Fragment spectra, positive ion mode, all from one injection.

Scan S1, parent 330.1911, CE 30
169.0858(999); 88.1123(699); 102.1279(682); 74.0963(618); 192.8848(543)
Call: Fragment formulas: 169.0858 C9H13O3+, 102.1279 C6H16N+, 88.1123 C5H14N+, 74.0963 C4H12N+. The ion is C16H28NO6+. Confidence 0.95. Eluted at 0.1 min.

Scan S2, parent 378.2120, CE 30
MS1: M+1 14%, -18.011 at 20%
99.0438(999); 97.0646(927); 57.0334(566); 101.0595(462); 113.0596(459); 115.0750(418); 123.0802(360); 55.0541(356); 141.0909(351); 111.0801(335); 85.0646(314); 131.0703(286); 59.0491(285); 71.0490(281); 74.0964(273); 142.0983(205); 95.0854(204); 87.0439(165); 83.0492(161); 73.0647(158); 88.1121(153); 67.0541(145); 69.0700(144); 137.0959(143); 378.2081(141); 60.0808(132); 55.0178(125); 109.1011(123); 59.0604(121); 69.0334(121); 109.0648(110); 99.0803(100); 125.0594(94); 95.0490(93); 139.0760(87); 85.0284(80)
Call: Peaks explained: 99.0438 C5H7O2+, 97.0646 C6H9O+, 57.0334 C3H5O+. Tentative composition C17H32NO8+. Confidence 0.57. Eluted at 0.1 min.

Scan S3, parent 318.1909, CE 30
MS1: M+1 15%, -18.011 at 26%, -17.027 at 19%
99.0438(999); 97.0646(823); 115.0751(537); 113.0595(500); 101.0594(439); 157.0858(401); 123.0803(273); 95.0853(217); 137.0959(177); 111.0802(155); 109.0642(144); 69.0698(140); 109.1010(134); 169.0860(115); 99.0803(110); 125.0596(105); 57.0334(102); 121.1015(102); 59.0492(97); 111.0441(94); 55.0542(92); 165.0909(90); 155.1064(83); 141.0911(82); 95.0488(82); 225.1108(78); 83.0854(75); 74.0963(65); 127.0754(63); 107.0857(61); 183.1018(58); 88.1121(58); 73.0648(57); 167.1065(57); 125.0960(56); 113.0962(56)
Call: Main product ions: 99.0438 C5H7O2+, 97.0646 C6H9O+. The ion is C15H28NO6+. Confidence 0.98. Eluted at 0.1 min.

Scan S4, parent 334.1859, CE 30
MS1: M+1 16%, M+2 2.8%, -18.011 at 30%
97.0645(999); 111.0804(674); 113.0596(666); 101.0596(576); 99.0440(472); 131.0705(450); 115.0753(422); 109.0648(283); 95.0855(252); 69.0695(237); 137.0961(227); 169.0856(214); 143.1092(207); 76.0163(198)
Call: Main product ions: 113.0596 C6H9O2+, 111.0804 C7H11O+, 97.0645 C6H9O+. The ion is C15H28NO7+. Confidence 0.97. Eluted at 0.1 min.

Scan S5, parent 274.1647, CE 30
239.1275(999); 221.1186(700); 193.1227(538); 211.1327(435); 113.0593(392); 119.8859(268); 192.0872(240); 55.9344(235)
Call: Fragments: 239.1275 C13H19O4+, 211.1327 C12H19O3+, 193.1227 C12H17O2+, 113.0593 C6H9O2+. The ion is C13H24NO5+. Confidence 1.00. Eluted at 0.1 min.

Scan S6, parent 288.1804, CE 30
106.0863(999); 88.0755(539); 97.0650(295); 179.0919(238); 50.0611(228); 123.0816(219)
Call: Peaks explained: 106.0863 C4H12NO2+, 88.0755 C4H10NO+. The ion is C14H26NO5+. Confidence 0.97. Eluted at 0.2 min.

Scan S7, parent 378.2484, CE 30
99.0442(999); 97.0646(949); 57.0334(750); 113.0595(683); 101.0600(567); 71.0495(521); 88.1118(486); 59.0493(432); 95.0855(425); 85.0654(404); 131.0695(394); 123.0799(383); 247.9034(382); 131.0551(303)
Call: Peaks explained: 113.0595 C6H9O2+, 101.0600 C5H9O2+, 99.0442 C5H7O2+, 97.0646 C6H9O+, 71.0495 C4H7O+, 57.0334 C3H5O+. The ion is C18H36NO7+. Confidence 0.99. Eluted at 0.2 min.

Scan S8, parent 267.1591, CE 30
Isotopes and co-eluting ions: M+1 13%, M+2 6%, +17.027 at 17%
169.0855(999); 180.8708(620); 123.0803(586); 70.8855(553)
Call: Fragment formulas: 169.0855 C9H13O3+, 123.0803 C8H11O+. The ion is C15H23O4+. Confidence 0.92. Eluted at 0.2 min.

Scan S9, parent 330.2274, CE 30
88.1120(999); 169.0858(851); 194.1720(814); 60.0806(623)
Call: Peaks explained: 169.0858 C9H13O3+, 88.1120 C5H14N+, 60.0806 C3H10N+. The ion is C17H32NO5+. Confidence 0.96. Eluted at 0.2 min.

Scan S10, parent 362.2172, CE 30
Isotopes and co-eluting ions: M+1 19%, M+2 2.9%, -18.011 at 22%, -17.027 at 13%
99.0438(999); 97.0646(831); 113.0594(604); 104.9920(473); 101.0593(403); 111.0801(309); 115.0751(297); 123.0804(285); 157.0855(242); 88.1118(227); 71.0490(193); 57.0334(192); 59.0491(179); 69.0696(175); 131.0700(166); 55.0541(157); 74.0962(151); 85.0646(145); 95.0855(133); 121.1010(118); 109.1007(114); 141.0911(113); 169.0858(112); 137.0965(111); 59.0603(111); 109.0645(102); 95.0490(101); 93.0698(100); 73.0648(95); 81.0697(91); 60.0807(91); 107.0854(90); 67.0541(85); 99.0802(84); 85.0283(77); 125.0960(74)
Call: Assigned ions: 115.0751 C6H11O2+, 113.0594 C6H9O2+, 111.0801 C7H11O+, 101.0593 C5H9O2+, 99.0438 C5H7O2+, 97.0646 C6H9O+. Tentative composition C17H32NO7+. Confidence 0.59. Eluted at 0.2 min.

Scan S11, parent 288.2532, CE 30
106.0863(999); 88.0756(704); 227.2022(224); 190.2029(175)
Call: Main product ions: 106.0863 C4H12NO2+, 88.0756 C4H10NO+. Lauryl diethanolamide, CCCCCCCCCCCC(=O)N(CCO)CCO or a close isomer (C16H33NO3, [M+H]+). Likely class: Fatty Acyls. Confidence 0.99. Eluted at 0.2 min.
Possible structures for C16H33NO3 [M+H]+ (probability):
- Lauryl diethanolamide, CCCCCCCCCCCC(=O)N(CCO)CCO 16%
- not listed 84%

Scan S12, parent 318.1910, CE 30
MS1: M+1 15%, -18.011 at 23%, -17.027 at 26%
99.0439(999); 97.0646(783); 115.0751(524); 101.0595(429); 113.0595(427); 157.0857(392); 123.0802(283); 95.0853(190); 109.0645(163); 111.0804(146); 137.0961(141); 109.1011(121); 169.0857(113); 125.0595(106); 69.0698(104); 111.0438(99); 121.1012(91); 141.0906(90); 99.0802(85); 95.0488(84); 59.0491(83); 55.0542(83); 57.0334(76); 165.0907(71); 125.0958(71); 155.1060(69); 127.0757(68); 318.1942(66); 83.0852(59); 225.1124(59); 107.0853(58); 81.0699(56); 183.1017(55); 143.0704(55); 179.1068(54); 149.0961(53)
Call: Fragment formulas: 99.0439 C5H7O2+, 97.0646 C6H9O+. The ion is C15H28NO6+. Confidence 0.98. Eluted at 0.2 min.

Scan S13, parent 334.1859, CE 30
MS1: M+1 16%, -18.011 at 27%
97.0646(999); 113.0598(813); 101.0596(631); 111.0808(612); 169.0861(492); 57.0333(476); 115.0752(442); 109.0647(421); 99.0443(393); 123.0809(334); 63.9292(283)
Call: Fragments: 169.0861 C9H13O3+, 113.0598 C6H9O2+, 111.0808 C7H11O+, 101.0596 C5H9O2+, 97.0646 C6H9O+, 57.0333 C3H5O+. The ion is C15H28NO7+. Confidence 0.97. Eluted at 0.2 min.

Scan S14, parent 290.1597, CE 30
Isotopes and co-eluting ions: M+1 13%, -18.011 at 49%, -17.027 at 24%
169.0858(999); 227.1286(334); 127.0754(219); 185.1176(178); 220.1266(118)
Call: Fragments: 185.1176 C10H17O3+, 169.0858 C9H13O3+, 127.0754 C7H11O2+. Ion C13H24NO6+, likely [M+NH4]+ of C13H20O6; structure open. Confidence 0.93. Eluted at 0.2 min.

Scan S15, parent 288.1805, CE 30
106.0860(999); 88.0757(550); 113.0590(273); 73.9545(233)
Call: Peaks explained: 113.0590 C6H9O2+, 106.0860 C4H12NO2+, 88.0757 C4H10NO+. The ion is C14H26NO5+. Confidence 0.97. Eluted at 0.3 min.

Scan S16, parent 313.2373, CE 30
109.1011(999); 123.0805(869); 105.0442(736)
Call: Fragments: 123.0805 C8H11O+, 109.1011 C8H13+. The ion is C18H33O4+. Confidence 0.93. Eluted at 0.3 min.

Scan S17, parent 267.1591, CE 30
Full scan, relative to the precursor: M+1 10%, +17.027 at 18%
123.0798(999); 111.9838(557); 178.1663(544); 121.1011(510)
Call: The ion is C15H23O4+. Confidence 0.90. Eluted at 0.3 min.

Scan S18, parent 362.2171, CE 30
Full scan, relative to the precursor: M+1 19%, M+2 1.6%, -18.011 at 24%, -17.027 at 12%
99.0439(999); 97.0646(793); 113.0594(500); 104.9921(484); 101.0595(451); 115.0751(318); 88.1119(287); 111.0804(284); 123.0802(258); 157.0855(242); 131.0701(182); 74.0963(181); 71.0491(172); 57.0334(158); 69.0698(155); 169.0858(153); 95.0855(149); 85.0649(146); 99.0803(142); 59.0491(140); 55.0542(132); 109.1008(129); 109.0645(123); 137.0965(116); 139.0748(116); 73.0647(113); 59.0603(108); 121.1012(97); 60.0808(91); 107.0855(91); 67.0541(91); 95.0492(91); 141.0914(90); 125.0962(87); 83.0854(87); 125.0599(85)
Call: Peaks explained: 113.0594 C6H9O2+, 99.0439 C5H7O2+, 97.0646 C6H9O+. Tentative composition C17H32NO7+. Confidence 0.59. Eluted at 0.3 min.

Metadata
Organism: Caenorhabditis elegans
Instrument: Thermo Orbitrap ID-X Tribrid
Study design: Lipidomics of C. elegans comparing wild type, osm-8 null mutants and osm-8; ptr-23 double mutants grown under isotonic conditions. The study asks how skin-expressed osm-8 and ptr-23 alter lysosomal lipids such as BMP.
Sample metadata: material: whole worms (day 1 adults); medium: NGM plates with OP50, 51 mM NaCl; time: day 1 adult; genotype: wild type; method: positive mode lipidomics, C18
Dataset: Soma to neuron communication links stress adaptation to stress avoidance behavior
